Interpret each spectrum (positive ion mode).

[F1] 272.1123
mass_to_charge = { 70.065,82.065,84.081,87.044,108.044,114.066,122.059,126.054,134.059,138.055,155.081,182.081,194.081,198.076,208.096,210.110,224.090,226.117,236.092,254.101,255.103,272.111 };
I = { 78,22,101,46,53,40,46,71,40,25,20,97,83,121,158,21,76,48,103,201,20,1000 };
assignment = ["C4H8N+","C5H8N+ loss of C7H10O6","C5H10N+ loss of C7H8O6","C4H7O2+ loss of C8H11NO4","C6H6NO+ loss of C6H12O5","","C7H8NO+ loss of C5H10O5","C6H8NO2+ loss of C6H10O4","C8H8NO+ loss of C4H10O5","C7H8NO2+ loss of C5H10O4","","C9H12NO3+ loss of C3H6O3","C10H12NO3+ loss of C2H6O3","C9H12NO4+ loss of C3H6O2","C11H14NO3+ loss of CH2O2 + H2O","","","","C12H14NO4+ loss of 2 H2O","C12H16NO5+ loss of H2O","","C12H18NO6+ (precursor)"]
What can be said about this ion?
Best ion formula, uncertain: C12H18NO6+. Confidence 0.79. RT = 0.3 min

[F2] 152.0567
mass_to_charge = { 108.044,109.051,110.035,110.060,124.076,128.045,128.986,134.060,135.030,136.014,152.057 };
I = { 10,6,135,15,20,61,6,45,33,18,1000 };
assignment = ["","C4H5N4+ loss of HNCO","C4H4N3O+ loss of CH2N2","","","","","","C5H3N4O+ loss of NH3","","C5H6N5O+ (precursor)"]
Which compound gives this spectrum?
Composition C5H6N5O+; not identified further. Class: Imidazopyrimidines. Confidence 1.00. RT = 0.4 min

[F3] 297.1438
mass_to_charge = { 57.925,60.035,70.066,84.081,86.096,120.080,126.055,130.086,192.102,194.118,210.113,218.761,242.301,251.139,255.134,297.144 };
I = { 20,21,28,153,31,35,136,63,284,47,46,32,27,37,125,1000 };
assignment = ["","","C4H8N+","C5H10N+","C5H12N+","C8H10N+ loss of C6H11NO5","C6H8NO2+ loss of C8H13NO3","C6H12NO2+ loss of C8H9NO3","C11H14NO2+ loss of C3H7NO3","C11H16NO2+ loss of C3H5NO3","C11H16NO3+ loss of C3H5NO2","","","C13H19N2O3+ loss of CH2O2","C12H19N2O4+ loss of C2H2O","C14H21N2O5+ (precursor)"]
Best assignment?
C14H21N2O5+; most likely C14H20N2O5 as [M+H]+. No structure assigned. Class: Carboxylic acids and derivatives. Confidence 0.94. RT = 0.6 min.
Possible structures for C14H20N2O5 [M+H]+ (probability): CC(=O)NC(CCCCn1cc(O)c(=O)cc1C)C(=O)O (in silico) 0.07 | CC(=O)NC(CCCCn1ccc(=O)c(O)c1C)C(=O)O (in silico) 0.05 | CC(=O)NC(CCCCNCC(=O)c1ccco1)C(=O)O (in silico) 0.04 | something else 0.84

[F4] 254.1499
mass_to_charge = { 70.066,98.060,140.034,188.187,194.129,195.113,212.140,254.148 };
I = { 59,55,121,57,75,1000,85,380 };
assignment = ["C4H8N+ loss of C8H12N2O3","C5H8NO+ loss of C7H12N2O2","C6H6NO3+ loss of C6H14N2","","C10H16N3O+ loss of C2H4O2","C10H15N2O2+ loss of C2H5NO","C10H18N3O2+ loss of C2H2O","C12H20N3O3+ (precursor)"]
What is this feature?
C12H20N3O3+; most likely C12H19N3O3 as [M+H]+. No structure assigned. Class: Carboxylic acids and derivatives. Confidence 0.96. RT = 0.7 min.
Possible structures for C12H19N3O3 [M+H]+ (probability): CC(=O)NCCCC1NC(=O)C2CCCN2C1=O (in silico) 0.22 | something else 0.78

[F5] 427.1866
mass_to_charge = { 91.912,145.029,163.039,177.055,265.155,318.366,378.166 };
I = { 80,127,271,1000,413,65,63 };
assignment = ["","C9H5O2+","C9H7O3+","C10H9O3+","C14H21N2O3+ loss of C9H6O3","",""]
Identity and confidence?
C23H27N2O6+; most likely C23H26N2O6 as [M+H]+. No structure assigned. Class: Phenols. Confidence 0.97. RT = 3.5 min.
Possible structures for C23H26N2O6 [M+H]+ (probability): COc1cc(C=CC(=O)NCCCCNC(=O)C=Cc2ccc(O)c(O)c2)ccc1O (in silico) 0.20 | something else 0.80

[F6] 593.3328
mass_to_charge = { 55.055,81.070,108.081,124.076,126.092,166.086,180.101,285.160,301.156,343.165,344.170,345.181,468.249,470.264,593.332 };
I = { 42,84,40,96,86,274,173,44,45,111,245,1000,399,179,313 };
assignment = ["C4H7+","C6H9+","C7H10N+","C7H10NO+","C7H12NO+","C9H12NO2+","C10H14NO2+","C17H21N2O2+","C17H21N2O3+","C19H23N2O4+","C14H24N4O6+•","C19H25N2O4+","C26H34N3O5+ loss of C7H11NO","C26H36N3O5+ loss of C7H9NO","C33H45N4O6+ (precursor)"]
What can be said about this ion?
C33H45N4O6+; most likely C33H44N4O6 as [M+H]+. No structure assigned. Class: Tetrapyrroles and derivatives. Confidence 0.98. RT = 3.8 min.
Possible structures for C33H44N4O6 [M+H]+ (probability): Urobilinogen, CCC1=C(C)C(Cc2[nH]c(Cc3[nH]c(CC4NC(=O)C(C)=C4CC)c(C)c3CCC(=O)O)c(CCC(=O)O)c2C)NC1=O 0.53 | something else 0.47

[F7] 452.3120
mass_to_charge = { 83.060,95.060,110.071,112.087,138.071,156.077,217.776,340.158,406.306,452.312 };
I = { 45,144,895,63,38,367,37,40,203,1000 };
assignment = ["C4H7N2+","C5H7N2+","C5H8N3+","C5H10N3+","","C6H10N3O2+","","","C23H40N3O3+ loss of CH2O2","C24H42N3O5+ (precursor)"]
What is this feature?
C24H42N3O5+; most likely C24H41N3O5 as [M+H]+. No structure assigned. Class: Carboxylic acids and derivatives. Confidence 0.91. RT = 4.0 min.
Possible structures for C24H41N3O5 [M+H]+ (probability): O=C(O)CCCCCCCCCCCCCCCCC(=O)NC(Cc1cnc[nH]1)C(=O)O (in silico) 0.09 | O=C(CCCCCCCC1OC1CCCCCCCCO)NC(Cc1cnc[nH]1)C(=O)O (in silico) 0.05 | something else 0.86

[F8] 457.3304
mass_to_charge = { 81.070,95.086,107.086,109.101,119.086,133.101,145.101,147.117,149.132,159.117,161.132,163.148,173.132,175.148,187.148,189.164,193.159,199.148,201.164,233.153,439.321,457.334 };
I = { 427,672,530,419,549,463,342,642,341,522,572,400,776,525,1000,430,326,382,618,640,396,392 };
assignment = ["C6H9+","C7H11+","C8H11+","C8H13+","C9H11+","C10H13+","C11H13+","C11H15+","C11H17+","C12H15+","C12H17+","C12H19+","C13H17+","C13H19+","C14H19+","C14H21+","","C15H19+","C15H21+","C15H21O2+","C29H43O3+ loss of H2O","C29H45O4+ (precursor)"]
Which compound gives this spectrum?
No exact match. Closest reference: Platanic acid, CC(=O)C1CCC2(C(=O)O)CCC3(C)C(CCC4C5(C)CCC(O)C(C)(C)C5CCC43C)C12 ([M+H]+ 459.3469), shifted by -2.0157 (-H2). Formula C29H44O4, [M+H]+. Suggests two fewer hydrogens (one more ring or double bond). The scaffold is a hypothesis. RT = 4.9 min

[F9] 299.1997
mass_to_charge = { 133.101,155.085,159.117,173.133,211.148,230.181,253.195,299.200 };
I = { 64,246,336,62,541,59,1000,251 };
assignment = ["C10H13+ loss of C10H14O2","C12H11+ loss of C8H16O2","C12H15+ loss of C8H12O2","C13H17+ loss of C7H10O2","C16H19+ loss of C4H8O2","","C19H25+ loss of CH2O2","C20H27O2+ (precursor)"]
Annotation?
Composition C20H27O2+; not identified further. Class: Prenol lipids. Confidence 1.00. RT = 5.9 min

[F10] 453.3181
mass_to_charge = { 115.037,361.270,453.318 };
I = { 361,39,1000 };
assignment = ["C3H8NaO3+","C21H38NaO3+ loss of C3H8O3","C24H46NaO6+ (precursor)"]
Annotation?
Composition C24H46NaO6+; not identified further. Confidence 0.92. RT = 6.5 min

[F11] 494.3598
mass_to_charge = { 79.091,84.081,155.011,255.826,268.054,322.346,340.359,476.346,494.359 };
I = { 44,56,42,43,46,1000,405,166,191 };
assignment = ["","C5H10N+","C3H8O5P+","","","C22H44N+ loss of C3H9O6P","C22H46NO+ loss of C3H7O5P","","C25H53NO6P+ (precursor)"]
Annotation?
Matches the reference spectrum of LPE O-20:1: C25H52NO6P, ion [M+H]+. Class: ether lysophosphatidylethanolamine. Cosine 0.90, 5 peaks. RT = 7.6 min

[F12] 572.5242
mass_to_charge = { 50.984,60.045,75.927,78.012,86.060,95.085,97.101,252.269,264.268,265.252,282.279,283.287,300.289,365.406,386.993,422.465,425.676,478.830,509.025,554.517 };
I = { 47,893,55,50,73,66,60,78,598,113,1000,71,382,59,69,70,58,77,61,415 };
assignment = ["","C2H6NO+","","","C4H8NO+","C7H11+","C7H13+","C17H34N+","C18H34N+","C18H33O+","C18H36NO+","","C18H38NO2+","","","","","","",""]
Annotation?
C34H70NO5+; most likely C34H69NO5 as [M+H]+. No structure assigned. Class: Sphingolipids. Confidence 0.96. RT = 9.2 min

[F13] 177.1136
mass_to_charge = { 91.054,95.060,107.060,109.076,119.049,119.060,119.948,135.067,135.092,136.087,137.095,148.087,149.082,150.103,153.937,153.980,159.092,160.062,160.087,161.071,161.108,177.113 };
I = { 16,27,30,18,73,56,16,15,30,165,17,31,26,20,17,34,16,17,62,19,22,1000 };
assignment = ["C7H7+ loss of C2H6N4","C5H7N2+ loss of C4H6N2","C6H7N2+ loss of C3H6N2","C6H9N2+ loss of C3H4N2","","C7H7N2+ loss of C2H6N2","","C6H7N4+ loss of C3H6","C8H11N2+ loss of CH2N2","C7H10N3+ loss of C2H3N","C7H11N3+•","C8H10N3+ loss of CH3N","C7H9N4+ loss of C2H4","C8H12N3+ loss of HCN","","","","","C9H10N3+ loss of NH3","","","C9H13N4+ (precursor)"]
Annotation?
Composition C9H13N4+; not identified further. Confidence 0.93. RT = 11.8 min

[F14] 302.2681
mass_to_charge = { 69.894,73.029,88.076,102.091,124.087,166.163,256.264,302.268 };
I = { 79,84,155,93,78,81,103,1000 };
assignment = ["","C3H5O2+","C4H10NO+","C5H12NO+","","","C16H34NO+ loss of CH2O2","C17H36NO3+ (precursor)"]
Annotation?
Composition C17H36NO3+; not identified further. Confidence 0.91. RT = 11.9 min

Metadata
Organism: Mus musculus
Acquired on: Q Exactive
Study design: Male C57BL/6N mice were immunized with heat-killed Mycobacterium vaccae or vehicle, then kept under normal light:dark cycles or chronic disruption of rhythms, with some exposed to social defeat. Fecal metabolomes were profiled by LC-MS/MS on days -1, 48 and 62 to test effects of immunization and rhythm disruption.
Strain: C57BL/6N
Latitude and longitude as deposited: 40.10 N, 107.25 W
Setting: normal light:dark cycle
Treatment: vehicle (borate-buffered saline)
Material: feces
Social defeat: SD
Time: day 48
Method: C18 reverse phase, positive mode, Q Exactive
Study: ONR Primary - Stool
Repository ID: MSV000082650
